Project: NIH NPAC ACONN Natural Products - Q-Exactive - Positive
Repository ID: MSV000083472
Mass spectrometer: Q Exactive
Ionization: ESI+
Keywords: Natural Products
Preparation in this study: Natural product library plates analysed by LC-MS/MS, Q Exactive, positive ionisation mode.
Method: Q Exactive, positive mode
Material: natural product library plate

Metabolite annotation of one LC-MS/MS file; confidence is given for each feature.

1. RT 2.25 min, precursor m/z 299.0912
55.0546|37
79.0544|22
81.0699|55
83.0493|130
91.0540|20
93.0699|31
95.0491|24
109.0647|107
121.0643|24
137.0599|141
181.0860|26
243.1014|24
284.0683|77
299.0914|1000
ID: Ion C17H15O5+, likely [M+H]+ of C17H14O5; structure open.
Peak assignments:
  55.0546 C4H7+
  79.0544 C6H7+
  81.0699 C6H9+
  83.0493 C5H7O+
  91.0540 C7H7+
  93.0699 C7H9+
  95.0491 C6H7O+
  109.0647 C7H9O+
  121.0643 C8H9O+
  137.0599 C8H9O2+
  243.1014 C15H15O3+ (C2O2 lost)
  284.0683 C16H12O5+•
  299.0914 C17H15O5+ (precursor)
Chance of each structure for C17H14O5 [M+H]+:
  0.25 COc1ccc(-c2coc3cc(OC)cc(O)c3c2=O)cc1
  0.06 Afrormosin, COc1ccc(-c2coc3cc(O)c(OC)cc3c2=O)cc1
  0.05 8-O-methylretusin, COc1ccc(-c2coc3c(OC)c(O)ccc3c2=O)cc1
  0.04 Alfalone, COc1ccc(-c2coc3cc(OC)c(O)cc3c2=O)cc1
  0.60 something else

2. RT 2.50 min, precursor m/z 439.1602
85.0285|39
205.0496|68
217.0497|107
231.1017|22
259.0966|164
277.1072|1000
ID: Ion formula C21H27O10+; adduct and structure open.
Peak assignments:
  205.0496 C11H9O4+
  217.0497 C12H9O4+
  259.0966 C15H15O4+
  277.1072 C15H17O5+

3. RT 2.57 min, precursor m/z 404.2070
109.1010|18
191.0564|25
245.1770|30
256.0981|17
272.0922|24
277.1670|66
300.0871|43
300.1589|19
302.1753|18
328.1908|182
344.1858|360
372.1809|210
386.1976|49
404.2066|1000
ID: Tentative composition C22H30NO6+.
Peak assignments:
  109.1010 C8H13+
  272.0922 C15H14NO4+
  277.1670 C16H23NO3+•
  300.1589 C18H22NO3+
  302.1753 C18H24NO3+
  328.1908 C20H26NO3+ (C2H4O3 lost)
  344.1858 C20H26NO4+ (C2H4O2 lost)
  372.1809 C21H26NO5+ (CH4O lost)
  386.1976 C22H28NO5+ (H2O lost)
  404.2066 C22H30NO6+ (precursor)

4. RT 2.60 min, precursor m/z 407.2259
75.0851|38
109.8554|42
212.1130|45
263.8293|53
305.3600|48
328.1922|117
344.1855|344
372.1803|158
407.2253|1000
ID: Not annotated.

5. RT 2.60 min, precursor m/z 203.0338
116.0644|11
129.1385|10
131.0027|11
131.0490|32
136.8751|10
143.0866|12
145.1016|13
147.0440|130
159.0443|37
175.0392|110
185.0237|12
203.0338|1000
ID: Ion formula C11H7O4+; adduct and structure open.
Peak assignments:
  131.0490 C9H7O+ (C2O3 lost)
  147.0440 C9H7O2+ (C2O2 lost)
  159.0443 C10H7O2+ (CO2 lost)
  175.0392 C10H7O3+ (CO lost)
  203.0338 C11H7O4+ (precursor)

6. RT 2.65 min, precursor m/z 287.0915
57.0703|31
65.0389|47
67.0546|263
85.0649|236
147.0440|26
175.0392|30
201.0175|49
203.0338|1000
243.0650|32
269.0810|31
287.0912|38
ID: Ion C16H15O5+, likely [M+H]+ of C16H14O5; structure open.
Peak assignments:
  65.0389 C5H5+
  67.0546 C5H7+
  85.0649 C5H9O+
  203.0338 C11H7O4+ (C5H8O lost)
  287.0912 C16H15O5+ (precursor)
Chance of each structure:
  0.27 Heraclenin, CC1(C)OC1COc1c2occc2cc2ccc(=O)oc12 as [M+H]+
  0.07 HY-N3480, C=C(C)C(O)COc1c2occc2cc2ccc(=O)oc12 as [M+H]+
  0.05 Heraclenol, CC(C)(O)C(O)COc1c2occc2cc2ccc(=O)oc12 as [M+H-H2O]+
  0.61 something else

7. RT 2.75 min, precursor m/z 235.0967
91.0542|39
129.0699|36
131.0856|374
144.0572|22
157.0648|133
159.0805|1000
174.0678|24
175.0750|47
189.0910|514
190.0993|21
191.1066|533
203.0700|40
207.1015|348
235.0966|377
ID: Ion formula C13H15O4+; adduct and structure open.
Peak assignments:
  131.0856 C10H11+
  157.0648 C11H9O+ (C2H6O3 lost)
  159.0805 C11H11O+ (C2H4O3 lost)
  175.0750 C11H11O2+ (C2H4O2 lost)
  189.0910 C12H13O2+ (CH2O2 lost)
  191.1066 C12H15O2+ (CO2 lost)
  207.1015 C12H15O3+ (CO lost)
  235.0966 C13H15O4+ (precursor)

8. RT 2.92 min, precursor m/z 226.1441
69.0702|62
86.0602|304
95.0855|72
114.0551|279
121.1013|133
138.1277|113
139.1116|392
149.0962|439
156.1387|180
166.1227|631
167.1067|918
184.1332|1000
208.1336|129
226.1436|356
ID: Ion formula C12H20NO3+; adduct and structure open.
Peak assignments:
  69.0702 C5H9+
  86.0602 C4H8NO+
  95.0855 C7H11+
  114.0551 C5H8NO2+
  121.1013 C9H13+
  138.1277 C9H16N+ (C3H4O3 lost)
  139.1116 C9H15O+ (C3H5NO2 lost)
  149.0962 C10H13O+ (C2H7NO2 lost)
  156.1387 C9H18NO+ (C3H2O2 lost)
  166.1227 C10H16NO+ (C2H4O2 lost)
  167.1067 C10H15O2+ (C2H5NO lost)
  184.1332 C10H18NO2+ (C2H2O lost)
  208.1336 C12H18NO2+ (H2O lost)
  226.1436 C12H20NO3+ (precursor)

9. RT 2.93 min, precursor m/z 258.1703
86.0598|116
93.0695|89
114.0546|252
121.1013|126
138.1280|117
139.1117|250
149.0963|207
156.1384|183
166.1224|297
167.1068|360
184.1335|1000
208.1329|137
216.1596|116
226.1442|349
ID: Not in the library, but it fragments like 8-acetamido-2-methyl-7-oxononanoic acid (CC(=O)NC(C)C(=O)CCCCC(C)C(=O)O) offset by +14.0157 = +CH2. 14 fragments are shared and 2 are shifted. Formula C13H23NO4, [M+H]+. Treat the relationship as a lead only.
Peak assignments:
  86.0598 C4H8NO+
  93.0695 C7H9+
  114.0546 C5H8NO2+
  121.1013 C9H13+
  138.1280 C9H16N+
  139.1117 C9H15O+
  149.0963 C10H13O+
  156.1384 C9H18NO+
  166.1224 C10H16NO+ (C3H8O3 lost)
  167.1068 C10H15O2+ (C3H9NO2 lost)
  184.1335 C10H18NO2+ (C3H6O2 lost)
  208.1329 C12H18NO2+ (CH6O2 lost)
  216.1596 C11H22NO3+ (C2H2O lost)
  226.1442 C12H20NO3+ (CH4O lost)

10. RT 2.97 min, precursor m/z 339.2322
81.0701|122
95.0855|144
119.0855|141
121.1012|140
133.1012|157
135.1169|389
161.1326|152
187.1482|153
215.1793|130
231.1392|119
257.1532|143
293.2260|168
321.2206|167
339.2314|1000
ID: Ion formula C23H31O2+; adduct and structure open. Likely class: Steroids and steroid derivatives.
Peak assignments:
  81.0701 C6H9+
  95.0855 C7H11+
  119.0855 C9H11+
  121.1012 C9H13+
  133.1012 C10H13+
  135.1169 C10H15+
  161.1326 C12H17+
  187.1482 C14H19+
  215.1793 C16H23+
  257.1532 C17H21O2+ (C6H10 lost)
  293.2260 C22H29+ (CH2O2 lost)
  321.2206 C23H29O+ (H2O lost)
  339.2314 C23H31O2+ (precursor)

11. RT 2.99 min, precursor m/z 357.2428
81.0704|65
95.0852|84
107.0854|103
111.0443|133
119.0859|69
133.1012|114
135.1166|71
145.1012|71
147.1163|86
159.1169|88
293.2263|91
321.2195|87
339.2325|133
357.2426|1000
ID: Ion formula C23H33O3+; adduct and structure open.
Peak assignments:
  81.0704 C6H9+
  95.0852 C7H11+
  107.0854 C8H11+
  111.0443 C6H7O2+
  119.0859 C9H11+
  133.1012 C10H13+
  135.1166 C10H15+
  145.1012 C11H13+
  147.1163 C11H15+
  159.1169 C12H15+
  293.2263 C22H29+ (CH2O2 + H2O lost)
  339.2325 C23H31O2+ (H2O lost)
  357.2426 C23H33O3+ (precursor)
Chance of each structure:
  0.18 CC12CCC(O)CC1=CCC1C2CCC2(C)C(C3=CC(=O)OC3)CCC12 as [M+H]+
  0.17 Digitoxigenin, CC12CCC(O)CC1CCC1C2CCC2(C)C(C3=CC(=O)OC3)CCC12O as [M+H-H2O]+
  0.65 something else

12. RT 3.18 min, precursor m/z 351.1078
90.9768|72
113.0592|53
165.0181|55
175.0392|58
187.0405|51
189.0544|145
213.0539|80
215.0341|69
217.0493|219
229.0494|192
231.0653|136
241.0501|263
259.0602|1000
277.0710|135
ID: Ion formula C17H19O8+; adduct and structure open.
Peak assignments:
  113.0592 C6H9O2+
  165.0181 C8H5O4+
  175.0392 C10H7O3+
  189.0544 C11H9O3+
  213.0539 C13H9O3+
  215.0341 C12H7O4+
  217.0493 C12H9O4+
  229.0494 C13H9O4+
  231.0653 C13H11O4+
  241.0501 C14H9O4+
  259.0602 C14H11O5+ (C3H8O3 lost)
  277.0710 C14H13O6+ (C3H6O2 lost)

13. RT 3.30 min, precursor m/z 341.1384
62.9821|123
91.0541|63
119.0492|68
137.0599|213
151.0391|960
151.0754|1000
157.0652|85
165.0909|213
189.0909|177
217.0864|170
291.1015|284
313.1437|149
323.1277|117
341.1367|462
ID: Ion formula C20H21O5+; adduct and structure open.
Peak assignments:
  91.0541 C7H7+
  119.0492 C8H7O+
  137.0599 C8H9O2+
  151.0391 C8H7O3+
  151.0754 C9H11O2+
  157.0652 C11H9O+
  165.0909 C10H13O2+
  189.0909 C12H13O2+
  217.0864 C13H13O3+
  291.1015 C19H15O3+ (CH6O2 lost)
  313.1437 C19H21O4+ (CO lost)
  323.1277 C20H19O4+ (H2O lost)
  341.1367 C20H21O5+ (precursor)

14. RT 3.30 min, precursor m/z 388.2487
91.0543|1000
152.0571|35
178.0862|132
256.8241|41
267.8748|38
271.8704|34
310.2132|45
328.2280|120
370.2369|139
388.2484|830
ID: Tentative composition C23H34NO4+.
Peak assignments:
  91.0543 C7H7+
  178.0862 C10H12NO2+
  328.2280 C21H30NO2+ (C2H4O2 lost)
  370.2369 C23H32NO3+ (H2O lost)
  388.2484 C23H34NO4+ (precursor)

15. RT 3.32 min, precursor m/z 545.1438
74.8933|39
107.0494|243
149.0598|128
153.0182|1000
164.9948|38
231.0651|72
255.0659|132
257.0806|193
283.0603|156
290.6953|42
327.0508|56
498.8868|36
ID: C30H24O10, [M+H]+: O=C1c2c(O)cc(O)cc2OC(c2ccc(O)cc2)C1c1c(O)cc(O)c2c1OC(c1ccc(O)cc1)C(O)C2 or an isomer (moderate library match).
Peak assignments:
  107.0494 C7H7O+
  149.0598 C9H9O2+
  153.0182 C7H5O4+
  231.0651 C13H11O4+
  255.0659 C15H11O4+
  257.0806 C15H13O4+
  283.0603 C16H11O5+
  327.0508 C17H11O7+

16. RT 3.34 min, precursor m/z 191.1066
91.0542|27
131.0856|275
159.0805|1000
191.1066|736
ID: Ion formula C12H15O2+; adduct and structure open.
Peak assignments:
  131.0856 C10H11+ (C2H4O2 lost)
  159.0805 C11H11O+ (CH4O lost)
  191.1066 C12H15O2+ (precursor)
Chance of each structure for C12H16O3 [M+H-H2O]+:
  0.04 COc1cc2c(cc1O)C(O)CCC2C (in silico)
  0.03 5-(4-hydroxy-3-methoxyphenyl)pentan-2-one, COc1cc(CCCC(C)=O)ccc1O
  0.03 Methylzingeron, CCC(=O)CCc1ccc(O)c(OC)c1
  0.90 something else

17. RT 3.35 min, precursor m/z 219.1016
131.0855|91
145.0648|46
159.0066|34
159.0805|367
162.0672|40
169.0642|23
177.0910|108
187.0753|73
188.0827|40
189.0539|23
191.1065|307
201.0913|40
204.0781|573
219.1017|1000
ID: Ion formula C13H15O3+; adduct and structure open.
Peak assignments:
  131.0855 C10H11+ (C3H4O3 lost)
  145.0648 C10H9O+ (C3H6O2 lost)
  159.0805 C11H11O+ (C2H4O2 lost)
  169.0642 C12H9O+ (CH6O2 lost)
  177.0910 C11H13O2+ (C2H2O lost)
  187.0753 C12H11O2+ (CH4O lost)
  189.0539 C11H9O3+ (C2H6 lost)
  191.1065 C12H15O2+ (CO lost)
  201.0913 C13H13O2+ (H2O lost)
  204.0781 C12H12O3+•
  219.1017 C13H15O3+ (precursor)

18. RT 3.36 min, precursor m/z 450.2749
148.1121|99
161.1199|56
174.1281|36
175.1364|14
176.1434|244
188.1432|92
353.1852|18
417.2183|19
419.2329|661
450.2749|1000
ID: Ion C27H36N3O3+, likely [M+H]+ of C27H35N3O3; structure open.
Peak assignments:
  148.1121 C10H14N+
  174.1281 C12H16N+
  176.1434 C12H18N+
  188.1432 C13H18N+
  419.2329 C26H31N2O3+ (CH5N lost)
  450.2749 C27H36N3O3+ (precursor)

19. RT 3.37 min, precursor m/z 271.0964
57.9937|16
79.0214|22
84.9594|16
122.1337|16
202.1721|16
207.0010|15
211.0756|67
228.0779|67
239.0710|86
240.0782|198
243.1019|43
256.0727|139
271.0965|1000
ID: Ion C16H15O4+, likely [M+H]+ of C16H14O4; structure open.
Peak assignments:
  211.0756 C14H11O2+ (C2H4O2 lost)
  228.0779 C14H12O3+•
  239.0710 C15H11O3+ (CH4O lost)
  240.0782 C15H12O3+•
  243.1019 C15H15O3+ (CO lost)
  256.0727 C15H12O4+•
  271.0965 C16H15O4+ (precursor)
Chance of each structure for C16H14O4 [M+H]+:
  0.07 COc1cc(O)c2c(ccc3cc(OC)c(O)cc32)c1 (in silico)
  0.06 3,5-dimethoxy-2,7-phenanthrenediol, COc1cc2c(ccc3cc(O)cc(OC)c32)cc1O
  0.03 COc1cc(O)c2c(ccc3cc(O)c(OC)cc32)c1 (in silico)
  0.84 something else

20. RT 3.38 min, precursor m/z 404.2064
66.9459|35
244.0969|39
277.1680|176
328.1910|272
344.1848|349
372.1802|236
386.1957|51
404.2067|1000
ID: Ion C22H30NO6+, likely [M+H]+ of C22H29NO6; structure open.
Peak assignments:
  244.0969 C14H14NO3+
  277.1680 C16H23NO3+•
  328.1910 C20H26NO3+ (C2H4O3 lost)
  344.1848 C20H26NO4+ (C2H4O2 lost)
  372.1802 C21H26NO5+ (CH4O lost)
  386.1957 C22H28NO5+ (H2O lost)
  404.2067 C22H30NO6+ (precursor)
Chance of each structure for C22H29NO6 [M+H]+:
  0.07 COC1=C(C)C(=O)OC12C(=O)C(C)=C1CCCCN3C(CCCC(=O)O)CCC132 (in silico)
  0.04 CCCCC12C3CC4C5C(C)C(=C6OC(=O)C(CO)=C6OC)OC5(O3)C1CCN42
  0.03 COC1=C(C)C(=O)OC1=C1OC2CCCN3C(C4CCC(=O)O4)CCC3C2C1C
  0.86 something else

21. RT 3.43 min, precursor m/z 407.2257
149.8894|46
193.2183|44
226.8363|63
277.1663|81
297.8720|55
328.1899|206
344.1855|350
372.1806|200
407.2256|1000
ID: Unknown.

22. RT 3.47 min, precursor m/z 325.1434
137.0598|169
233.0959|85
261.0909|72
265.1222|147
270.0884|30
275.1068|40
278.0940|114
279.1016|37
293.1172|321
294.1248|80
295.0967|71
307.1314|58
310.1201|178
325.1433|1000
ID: Ion formula C20H21O4+; adduct and structure open.
Peak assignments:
  137.0598 C8H9O2+
  233.0959 C17H13O+ (C3H8O3 lost)
  261.0909 C18H13O2+ (C2H8O2 lost)
  265.1222 C18H17O2+ (C2H4O2 lost)
  275.1068 C19H15O2+ (CH6O2 lost)
  278.0940 C18H14O3+•
  279.1016 C18H15O3+ (C2H6O lost)
  293.1172 C19H17O3+ (CH4O lost)
  294.1248 C19H18O3+•
  295.0967 C18H15O4+ (C2H6 lost)
  310.1201 C19H18O4+•
  325.1433 C20H21O4+ (precursor)

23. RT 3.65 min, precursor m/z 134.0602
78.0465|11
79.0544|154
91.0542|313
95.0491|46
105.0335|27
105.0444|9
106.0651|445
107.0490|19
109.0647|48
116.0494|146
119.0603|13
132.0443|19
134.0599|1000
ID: Ion C8H8NO+, likely [M+H]+ of C8H7NO; structure open. Likely class: Benzene and substituted derivatives.
Peak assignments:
  79.0544 C6H7+ (C2HNO lost)
  91.0542 C7H7+ (HNCO lost)
  95.0491 C6H7O+ (C2HN lost)
  105.0335 C7H5O+ (CH3N lost)
  106.0651 C7H8N+ (CO lost)
  107.0490 C7H7O+ (HCN lost)
  116.0494 C8H6N+ (H2O lost)
  134.0599 C8H8NO+ (precursor)
Chance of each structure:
  0.39 2-tolyl isocyanate, Cc1ccccc1N=C=O as [M+H]+
  0.06 N-Methylanthranilic Acid, CNc1ccccc1C(=O)O as [M+H-H2O]+
  0.04 4-tolyl isocyanate, Cc1ccc(N=C=O)cc1 as [M+H]+
  0.51 something else

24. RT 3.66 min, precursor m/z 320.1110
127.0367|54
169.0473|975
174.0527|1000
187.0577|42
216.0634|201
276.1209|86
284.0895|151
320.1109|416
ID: Neutral formula C14H19NO6 ([M+Na]+); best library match (3,4,5-trihydroxy-6-methyloxan-2-yl) 2-(methylamino)benzoate, SMILES CNc1ccccc1C(=O)OC1OC(C)C(O)C(O)C1O. No standard was run, so an isomer is possible.
Peak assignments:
  127.0367 C4H8NaO3+
  169.0473 C6H10NaO4+
  174.0527 C8H9NNaO2+
  187.0577 C6H12NaO5+
  216.0634 C10H11NNaO3+
  276.1209 C13H19NNaO4+ (CO2 lost)
  320.1109 C14H19NNaO6+ (precursor)

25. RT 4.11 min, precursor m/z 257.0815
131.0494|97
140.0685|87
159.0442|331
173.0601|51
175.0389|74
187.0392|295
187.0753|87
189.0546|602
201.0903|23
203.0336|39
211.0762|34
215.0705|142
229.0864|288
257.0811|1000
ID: Ion formula C15H13O4+; adduct and structure open.
Peak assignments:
  131.0494 C9H7O+
  159.0442 C10H7O2+ (C5H6O2 lost)
  173.0601 C11H9O2+ (C4H4O2 lost)
  175.0389 C10H7O3+ (C5H6O lost)
  187.0392 C11H7O3+ (C4H6O lost)
  187.0753 C12H11O2+ (C3H2O2 lost)
  189.0546 C11H9O3+ (C4H4O lost)
  203.0336 C11H7O4+ (C4H6 lost)
  211.0762 C14H11O2+ (CH2O2 lost)
  215.0705 C13H11O3+ (C2H2O lost)
  229.0864 C14H13O3+ (CO lost)
  257.0811 C15H13O4+ (precursor)

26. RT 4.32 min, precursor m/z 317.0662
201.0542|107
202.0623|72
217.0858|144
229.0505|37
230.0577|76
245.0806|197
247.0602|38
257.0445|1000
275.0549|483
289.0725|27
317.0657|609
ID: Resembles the [M+H]+ spectrum of Nornotatic acid (Cc1cc(O)c(C)c2c1C(=O)Oc1cc(O)c(C(=O)O)c(C)c1O2, m/z 331.0812); the precursor differs by -CH2. (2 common, 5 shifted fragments) Ion C16H13O7+, neutral C16H12O7. Likely change: one CH2 fewer (demethylated form or lower homolog). Treat the relationship as a lead only.
Peak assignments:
  201.0542 C12H9O3+
  217.0858 C13H13O3+ (C3O4 lost)
  245.0806 C14H13O4+ (C2O3 lost)
  257.0445 C14H9O5+ (C2H4O2 lost)
  275.0549 C14H11O6+ (C2H2O lost)
  317.0657 C16H13O7+ (precursor)

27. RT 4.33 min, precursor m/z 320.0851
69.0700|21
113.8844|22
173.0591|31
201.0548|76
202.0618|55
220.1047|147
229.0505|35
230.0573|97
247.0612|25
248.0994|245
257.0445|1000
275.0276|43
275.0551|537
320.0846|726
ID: Unassigned.

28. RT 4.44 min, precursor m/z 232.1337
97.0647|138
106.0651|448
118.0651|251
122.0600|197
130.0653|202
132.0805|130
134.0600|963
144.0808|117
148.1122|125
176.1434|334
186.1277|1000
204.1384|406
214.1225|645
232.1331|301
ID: Ion formula C14H18NO2+; adduct and structure open.
Peak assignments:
  97.0647 C6H9O+
  106.0651 C7H8N+
  118.0651 C8H8N+
  122.0600 C7H8NO+
  130.0653 C9H8N+
  132.0805 C9H10N+
  134.0600 C8H8NO+ (C6H10O lost)
  144.0808 C10H10N+ (C4H8O2 lost)
  148.1122 C10H14N+ (C4H4O2 lost)
  176.1434 C12H18N+ (C2O2 lost)
  186.1277 C13H16N+ (CH2O2 lost)
  204.1384 C13H18NO+ (CO lost)
  214.1225 C14H16NO+ (H2O lost)
  232.1331 C14H18NO2+ (precursor)

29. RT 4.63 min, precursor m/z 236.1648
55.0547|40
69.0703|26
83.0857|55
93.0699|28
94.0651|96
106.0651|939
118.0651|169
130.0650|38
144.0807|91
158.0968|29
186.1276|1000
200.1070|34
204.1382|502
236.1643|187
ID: Ion C14H22NO2+, likely [M+H]+ of C14H21NO2; structure open. Likely class: Fatty Acyls.
Peak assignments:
  83.0857 C6H11+
  94.0651 C6H8N+
  106.0651 C7H8N+
  118.0651 C8H8N+
  186.1276 C13H16N+ (CH6O2 lost)
  204.1382 C13H18NO+ (CH4O lost)
  236.1643 C14H22NO2+ (precursor)
Chance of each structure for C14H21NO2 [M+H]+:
  0.19 COC(=O)CCCCCCc1ccccc1N (in silico)
  0.03 methyl 7-(4-aminophenyl)heptanoate, COC(=O)CCCCCCc1ccc(N)cc1
  0.78 something else

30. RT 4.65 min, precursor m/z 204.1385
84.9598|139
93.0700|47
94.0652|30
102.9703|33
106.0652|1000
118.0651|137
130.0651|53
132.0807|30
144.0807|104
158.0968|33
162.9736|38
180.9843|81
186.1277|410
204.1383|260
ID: Ion formula C13H18NO+; adduct and structure open. May be an in-source fragment. May be an in-source fragment of 29.
Peak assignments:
  93.0700 C7H9+
  106.0652 C7H8N+ (C6H10O lost)
  118.0651 C8H8N+ (C5H10O lost)
  130.0651 C9H8N+ (C4H10O lost)
  144.0807 C10H10N+ (C3H8O lost)
  186.1277 C13H16N+ (H2O lost)
  204.1383 C13H18NO+ (precursor)

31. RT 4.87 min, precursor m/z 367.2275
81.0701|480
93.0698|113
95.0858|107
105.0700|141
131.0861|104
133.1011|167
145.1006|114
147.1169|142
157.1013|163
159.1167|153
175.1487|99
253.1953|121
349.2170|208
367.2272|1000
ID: Ion formula C24H31O3+; adduct and structure open.
Peak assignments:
  81.0701 C6H9+
  93.0698 C7H9+
  95.0858 C7H11+
  105.0700 C8H9+
  131.0861 C10H11+
  133.1011 C10H13+
  145.1006 C11H13+
  147.1169 C11H15+
  157.1013 C12H13+
  159.1167 C12H15+
  175.1487 C13H19+
  253.1953 C19H25+
  349.2170 C24H29O2+ (H2O lost)
  367.2272 C24H31O3+ (precursor)

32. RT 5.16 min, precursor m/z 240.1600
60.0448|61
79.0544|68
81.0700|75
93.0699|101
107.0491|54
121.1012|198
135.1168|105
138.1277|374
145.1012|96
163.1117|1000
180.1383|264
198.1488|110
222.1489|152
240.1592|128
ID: Ion C13H22NO3+, likely [M+H]+ of C13H21NO3; structure open.
Peak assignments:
  60.0448 C2H6NO+
  79.0544 C6H7+
  81.0700 C6H9+
  93.0699 C7H9+
  107.0491 C7H7O+
  121.1012 C9H13+
  135.1168 C10H15+
  138.1277 C9H16N+
  145.1012 C11H13+ (C2H9NO3 lost)
  163.1117 C11H15O+ (C2H7NO2 lost)
  180.1383 C11H18NO+ (C2H4O2 lost)
  198.1488 C11H20NO2+ (C2H2O lost)
  222.1489 C13H20NO2+ (H2O lost)
  240.1592 C13H22NO3+ (precursor)
Chance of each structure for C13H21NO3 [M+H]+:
  0.12 3-acetamidoundeca-5,7-dienoic acid, CCCC=CC=CCC(CC(=O)O)NC(C)=O
  0.88 something else

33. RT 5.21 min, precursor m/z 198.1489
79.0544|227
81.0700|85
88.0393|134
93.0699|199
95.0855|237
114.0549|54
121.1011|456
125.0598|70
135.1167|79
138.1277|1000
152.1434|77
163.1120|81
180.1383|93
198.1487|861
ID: Ion formula C11H20NO2+; adduct and structure open.
Peak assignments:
  79.0544 C6H7+
  81.0700 C6H9+
  88.0393 C3H6NO2+
  93.0699 C7H9+
  95.0855 C7H11+
  114.0549 C5H8NO2+ (C6H12 lost)
  121.1011 C9H13+ (C2H7NO2 lost)
  125.0598 C7H9O2+ (C4H11N lost)
  135.1167 C10H15+ (CH5NO2 lost)
  138.1277 C9H16N+ (C2H4O2 lost)
  152.1434 C10H18N+ (CH2O2 lost)
  163.1120 C11H15O+ (H2O + NH3 lost)
  180.1383 C11H18NO+ (H2O lost)
  198.1487 C11H20NO2+ (precursor)
